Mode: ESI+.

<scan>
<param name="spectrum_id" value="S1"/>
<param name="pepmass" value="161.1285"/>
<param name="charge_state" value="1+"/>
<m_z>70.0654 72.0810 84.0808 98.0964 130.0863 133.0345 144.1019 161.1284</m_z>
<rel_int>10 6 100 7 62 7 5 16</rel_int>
<ann>"C4H8N+" "" "C5H10N+" "C6H12N+" "C6H12NO2+" "" "C7H14NO2+" "C7H17N2O2+ (precursor)"</ann>
</scan>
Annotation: [M+H]+, C7H16N2O2, CNCCCCC(N)C(=O)O, N-Methyllysine [level 2]. tR 0.3 min.

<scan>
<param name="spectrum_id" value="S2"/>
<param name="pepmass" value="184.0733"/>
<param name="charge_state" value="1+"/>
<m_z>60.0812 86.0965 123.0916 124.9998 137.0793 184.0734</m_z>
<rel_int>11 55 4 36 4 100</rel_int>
<ann>"C3H10N+ protonated trimethylamine" "C5H12N+" "" "C2H6O4P+" "" "C5H15NO4P+ (precursor)"</ann>
</scan>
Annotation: Putatively Phosphocholine (C5H15NO4P, [M]+): C[N+](C)(C)CCOP(=O)(O)O. tR 0.3 min.

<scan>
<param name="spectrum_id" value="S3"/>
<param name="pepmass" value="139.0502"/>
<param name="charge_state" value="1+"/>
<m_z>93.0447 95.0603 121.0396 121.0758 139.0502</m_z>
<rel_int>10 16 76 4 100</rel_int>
<ann>"C5H5N2+" "C5H7N2+" "C6H5N2O+" "" "C6H7N2O2+ (precursor)"</ann>
</scan>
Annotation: [M+H]+, C6H6N2O2, c1nc[nH]c1C=CC(=O)O, Urocanic acid [level 2]. tR 0.3 min.

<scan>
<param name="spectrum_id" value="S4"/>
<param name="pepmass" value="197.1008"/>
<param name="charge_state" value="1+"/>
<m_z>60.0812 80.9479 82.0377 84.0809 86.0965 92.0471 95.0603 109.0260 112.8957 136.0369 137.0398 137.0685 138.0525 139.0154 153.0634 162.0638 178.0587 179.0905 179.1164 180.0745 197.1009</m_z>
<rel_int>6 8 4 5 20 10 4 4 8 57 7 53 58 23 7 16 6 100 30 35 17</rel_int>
<ann>"" "" "" "" "" "" "" "" "" "" "" "C5H10N2NaO+" "C5H9NNaO2+" "" "" "" "" "C6H12N4NaO+" "" "C6H11N3NaO2+" "C6H14N4NaO2+ (precursor)"</ann>
</scan>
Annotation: Level 3: C6H14N4O2 | [M+Na]+ | Arginine or isomer | N=C(N)NCCCC(N)C(=O)O. tR 0.3 min.

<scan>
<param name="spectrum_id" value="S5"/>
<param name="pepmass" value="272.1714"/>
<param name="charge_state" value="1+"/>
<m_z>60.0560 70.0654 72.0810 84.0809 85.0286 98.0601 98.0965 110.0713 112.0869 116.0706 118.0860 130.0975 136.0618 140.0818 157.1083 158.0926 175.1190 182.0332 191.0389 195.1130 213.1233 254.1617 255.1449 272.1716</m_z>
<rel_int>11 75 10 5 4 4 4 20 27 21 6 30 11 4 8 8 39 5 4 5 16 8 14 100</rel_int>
<ann>"" "C4H8N+" "C4H10N+" "C5H10N+" "C4H5O2+" "C5H8NO+" "C6H12N+" "C5H8N3+" "C5H10N3+" "C5H10NO2+" "C5H12NO2+" "C5H12N3O+" "C5H6N5+" "C6H10N3O+" "C6H13N4O+" "C6H12N3O2+" "C6H15N4O2+" "" "" "C10H15N2O2+" "C10H17N2O3+" "C11H20N5O2+" "C11H19N4O3+" "C11H22N5O3+ (precursor)"</ann>
</scan>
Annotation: Ion C11H22N5O3+, likely [M+H]+ of C11H21N5O3; structure open. Likely class: Carboxylic acids and derivatives. tR 0.3 min.
Structure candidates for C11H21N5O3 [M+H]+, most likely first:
NC(N)=NCCCC(N)C(=O)N1CCCC1C(=O)O, p=0.40
Prolylarginine, N=C(N)NCCCC(NC(=O)C1CCCN1)C(=O)O, p=0.07
something else, p=0.53

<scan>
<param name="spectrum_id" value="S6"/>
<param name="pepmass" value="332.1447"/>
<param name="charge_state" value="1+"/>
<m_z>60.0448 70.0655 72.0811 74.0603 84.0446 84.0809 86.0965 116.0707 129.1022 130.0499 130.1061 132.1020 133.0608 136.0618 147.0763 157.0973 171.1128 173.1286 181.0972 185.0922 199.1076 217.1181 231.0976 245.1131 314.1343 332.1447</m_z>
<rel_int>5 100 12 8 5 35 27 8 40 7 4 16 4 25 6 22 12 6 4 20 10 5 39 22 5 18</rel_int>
<ann>"C2H6NO+" "C4H8N+" "C4H10N+" "C3H8NO+" "C4H6NO+" "C5H10N+" "C5H12N+" "C5H10NO2+" "C6H13N2O+" "C5H8NO3+" "" "C6H14NO2+" "C4H9N2O3+" "" "C5H11N2O3+" "C7H13N2O2+" "C8H15N2O2+" "C8H17N2O2+" "C9H13N2O2+" "C8H13N2O3+" "C9H15N2O3+" "C9H17N2O4+" "C9H15N2O5+" "C10H17N2O5+" "C13H20N3O6+" "C13H22N3O7+ (precursor)"</ann>
</scan>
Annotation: Ion C13H22N3O7+, likely [M+H]+ of C13H21N3O7; structure open. tR 0.4 min.

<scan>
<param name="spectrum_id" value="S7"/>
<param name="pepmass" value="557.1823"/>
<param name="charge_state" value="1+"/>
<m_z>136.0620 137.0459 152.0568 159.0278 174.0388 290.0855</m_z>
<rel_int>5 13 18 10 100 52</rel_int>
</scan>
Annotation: Unknown. tR 0.4 min.

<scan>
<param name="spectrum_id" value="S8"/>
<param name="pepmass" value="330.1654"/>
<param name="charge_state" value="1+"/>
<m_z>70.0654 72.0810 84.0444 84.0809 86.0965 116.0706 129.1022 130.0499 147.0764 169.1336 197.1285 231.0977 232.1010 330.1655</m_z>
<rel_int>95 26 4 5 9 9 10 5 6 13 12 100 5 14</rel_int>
<ann>"C4H8N+" "C4H10N+" "C4H6NO+" "C5H10N+" "C5H12N+" "C5H10NO2+" "C6H13N2O+" "C5H8NO3+" "C5H11N2O3+" "C9H17N2O+" "C10H17N2O2+" "C9H15N2O5+" "" "C14H24N3O6+ (precursor)"</ann>
</scan>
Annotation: Ion C14H24N3O6+, likely [M+H]+ of C14H23N3O6; structure open. tR 0.4 min.
Structure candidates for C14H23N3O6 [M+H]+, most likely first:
Val-Pro-Asp, CC(C)C(N)C(=O)N1CCCC1C(=O)NC(CC(=O)O)C(=O)O, p=0.43
something else, p=0.57

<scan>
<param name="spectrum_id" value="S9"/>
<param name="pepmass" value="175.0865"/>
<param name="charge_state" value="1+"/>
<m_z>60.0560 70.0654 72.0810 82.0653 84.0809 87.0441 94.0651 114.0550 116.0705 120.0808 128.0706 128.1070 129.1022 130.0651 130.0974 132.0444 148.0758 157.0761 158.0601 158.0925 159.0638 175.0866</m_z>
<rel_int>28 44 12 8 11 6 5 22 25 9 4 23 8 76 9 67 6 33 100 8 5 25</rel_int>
<ann>"" "C4H8N+" "" "C5H8N+" "" "" "C6H8N+" "" "" "C8H10N+" "" "" "" "C9H8N+" "" "C8H6NO+" "C9H10NO+" "C10H9N2+" "C10H8NO+" "" "" "C10H11N2O+ (precursor)"</ann>
</scan>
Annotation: Composition C10H11N2O+; not identified further. Possibly formed in the source. tR 0.4 min.

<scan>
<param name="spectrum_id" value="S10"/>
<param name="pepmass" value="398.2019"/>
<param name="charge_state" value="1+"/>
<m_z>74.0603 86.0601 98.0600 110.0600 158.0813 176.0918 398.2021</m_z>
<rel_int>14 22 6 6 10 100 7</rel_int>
<ann>"" "" "" "" "C7H12NO3+" "C7H14NO4+" "C16H32NO10+ (precursor)"</ann>
</scan>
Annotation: The ion is best explained as C16H32NO10+. tR 0.5 min.

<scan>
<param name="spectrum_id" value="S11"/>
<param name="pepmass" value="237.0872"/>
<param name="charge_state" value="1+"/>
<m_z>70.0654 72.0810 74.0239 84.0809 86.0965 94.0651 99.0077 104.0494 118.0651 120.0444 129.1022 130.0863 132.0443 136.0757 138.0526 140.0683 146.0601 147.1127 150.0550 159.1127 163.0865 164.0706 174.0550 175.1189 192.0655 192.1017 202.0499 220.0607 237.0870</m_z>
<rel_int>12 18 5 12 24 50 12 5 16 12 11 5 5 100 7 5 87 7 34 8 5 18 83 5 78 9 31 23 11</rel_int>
<ann>"C4H8N+" "" "C2H4NO2+" "C5H10N+" "" "C6H8N+" "C4H3O3+" "C7H6N+" "C8H8N+" "C7H6NO+ (piece *c1ccccc1NC=O)" "" "" "C8H6NO+" "C8H10NO+" "" "" "C9H8NO+" "" "C8H8NO2+ (piece *C(=O)c1ccccc1NC=O)" "" "C9H11N2O+" "C9H10NO2+ (piece *CC(=O)c1ccccc1NC=O)" "C10H8NO2+" "" "C10H10NO3+" "" "C11H8NO3+" "C11H10NO4+" "C11H13N2O4+ (precursor)"</ann>
</scan>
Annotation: Formylkynurenine, C11H12N2O4, [M+H]+, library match (level 2). SMILES NC(CC(=O)c1ccccc1NC=O)C(=O)O. tR 0.5 min.

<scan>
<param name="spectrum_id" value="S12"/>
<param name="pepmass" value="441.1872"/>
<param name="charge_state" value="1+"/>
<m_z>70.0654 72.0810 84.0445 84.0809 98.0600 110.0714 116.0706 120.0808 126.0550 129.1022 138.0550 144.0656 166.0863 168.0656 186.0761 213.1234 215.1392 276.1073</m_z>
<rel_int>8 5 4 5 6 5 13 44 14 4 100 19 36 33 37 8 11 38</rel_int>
<ann>"C4H8N+" "C4H10N+" "C4H6NO+" "C5H10N+" "C5H8NO+" "" "C5H10NO2+" "C8H10N+" "C6H8NO2+" "C6H13N2O+" "C7H8NO2+" "C6H10NO3+" "C9H12NO2+" "C8H10NO3+" "C8H12NO4+" "C10H17N2O3+" "C10H19N2O3+" "C11H18NO7+"</ann>
</scan>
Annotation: Ion C20H29N2O9+, likely [M+H]+ of C20H28N2O9; structure open. tR 0.5 min.

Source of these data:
Source given for the study: environmental samples
Mass spectrometer: Q Exactive
Preparation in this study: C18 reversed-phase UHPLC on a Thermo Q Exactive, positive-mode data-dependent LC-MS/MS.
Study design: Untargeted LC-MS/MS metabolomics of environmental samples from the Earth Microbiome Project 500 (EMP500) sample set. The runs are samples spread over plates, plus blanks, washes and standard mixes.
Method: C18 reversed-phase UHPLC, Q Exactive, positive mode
Dataset: EMP 500 Metabolomics
